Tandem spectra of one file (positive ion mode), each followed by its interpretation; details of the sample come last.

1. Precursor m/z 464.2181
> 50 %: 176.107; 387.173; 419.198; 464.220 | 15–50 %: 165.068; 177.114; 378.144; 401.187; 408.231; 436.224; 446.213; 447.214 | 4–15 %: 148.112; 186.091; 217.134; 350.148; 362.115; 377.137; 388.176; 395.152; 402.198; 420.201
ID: C26H30N3O5+; most likely C26H29N3O5 as [M+H]+. No structure assigned. Likely class: Benzopyrans. Elutes at 167 s.
Possible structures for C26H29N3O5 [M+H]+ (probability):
  Notoamide U, CC1(C)C=Cc2c(ccc3c2[N+]([O-])=C2C3(O)CC34NC(=O)C5(CCCN5C3=O)CC4C2(C)C)O1 0.27
  something else 0.73

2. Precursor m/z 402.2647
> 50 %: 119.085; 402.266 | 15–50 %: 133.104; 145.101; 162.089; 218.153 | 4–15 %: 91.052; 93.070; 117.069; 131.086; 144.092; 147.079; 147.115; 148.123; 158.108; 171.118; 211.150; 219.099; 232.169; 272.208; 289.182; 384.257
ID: Ion formula C24H36NO4+; adduct and structure open. Elutes at 191 s.
Possible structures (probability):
  CC1=CC2C=C(C)C(C)C3C(CC(C)C)NC(=O)C23OC(=O)C=CCC(O)CC1 as [M+H]+ 0.06
  Aspochalasin D, CC1=CC2C=C(C)C(C)C3C(CC(C)C)N=C(O)C23C(=O)C=CC(O)C(O)CC1 as [M+H]+ 0.05
  Aspochalasin J, CC1=CC2C=C(C)C(C)C3C(CC(C)C)NC(=O)C23OC(=O)C=CC(O)CCC1 as [M+H]+ 0.04
  Trichalasin F, CC1=CC2C=C(C)C(C)C3C(CC(C)C)NC(=O)C23OC(=O)CC(O)C(O)CCC1 as [M+H-H2O]+ 0.03
  something else 0.82

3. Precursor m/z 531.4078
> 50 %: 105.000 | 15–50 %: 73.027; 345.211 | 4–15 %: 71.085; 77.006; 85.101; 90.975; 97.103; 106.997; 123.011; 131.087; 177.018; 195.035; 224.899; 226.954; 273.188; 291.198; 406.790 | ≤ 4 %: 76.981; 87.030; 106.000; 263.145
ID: C30H59O5S+; most likely C30H58O5S as [M+H]+. No structure assigned. Likely class: Carboxylic acids and derivatives. Elutes at 350 s.
Possible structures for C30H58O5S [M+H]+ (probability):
  Didodecyl 3,3'-sulphinylbispropionate, CCCCCCCCCCCCOC(=O)CC[S+]([O-])CCC(=O)OCCCCCCCCCCCC 0.44
  CCCCCCCCCCCCOC(=O)CCSCCC(=O)OCCCCCCC(O)CCCCC 0.04
  CCCCCCCCCCCCOC(=O)CCSCC(O)C(=O)OCCCCCCCCCCCC 0.03
  CCCCCCCCCCCCOC(=O)CCSCCC(=O)OCCCCCCCCCCCCO (in silico) 0.03
  something else 0.46

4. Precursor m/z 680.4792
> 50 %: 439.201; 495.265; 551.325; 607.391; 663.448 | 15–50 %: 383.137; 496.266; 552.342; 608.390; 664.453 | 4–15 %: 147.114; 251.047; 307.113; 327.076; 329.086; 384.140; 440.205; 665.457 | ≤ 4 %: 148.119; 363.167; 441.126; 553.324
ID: Ion formula C42H67NO4P+; adduct and structure open. Likely class: Organic phosphoric acids and derivatives. Elutes at 415 s.

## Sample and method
Instrument: Maxis II HD Bruker q-TOF
Preparation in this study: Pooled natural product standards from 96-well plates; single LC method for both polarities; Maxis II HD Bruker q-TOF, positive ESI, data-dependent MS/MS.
Sample: run type: standard
Study: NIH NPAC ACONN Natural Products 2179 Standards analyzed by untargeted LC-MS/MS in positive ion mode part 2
